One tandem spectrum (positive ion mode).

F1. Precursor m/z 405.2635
strong (>30%): 149.0961 [C10H13O+]
medium (5-30%): 79.0543 [C6H7+] 107.0855 [C8H11+] 131.0854 [C10H11+] 209.1167 [C12H17O3+] 269.1377 [C14H21O5+] 323.2365 [C23H31O+] 341.2477 [C23H33O2+] 351.2320 [C24H31O2+] 369.2423 [C24H33O3+] 387.2527 [C24H35O4+]
weak (<5%): 93.0698 [C7H9+] 105.0698 [C8H9+] 145.1013 [C11H13+] 161.1327 167.1067 229.1592 301.1542 305.2256 333.2211
Ion C24H37O5+, likely [M+H]+ of C24H36O5; structure open. Observed at 4.2 min.

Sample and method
Source: Homo sapiens
MS platform: Q Exactive
Study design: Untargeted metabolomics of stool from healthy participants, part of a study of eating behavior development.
Extract: ethanol-water (9:1)
Method: C18 RP-UHPLC, Q Exactive, positive mode
Material: stool
Clinical group: healthy
Study: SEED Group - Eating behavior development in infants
Tags: Metabolomics
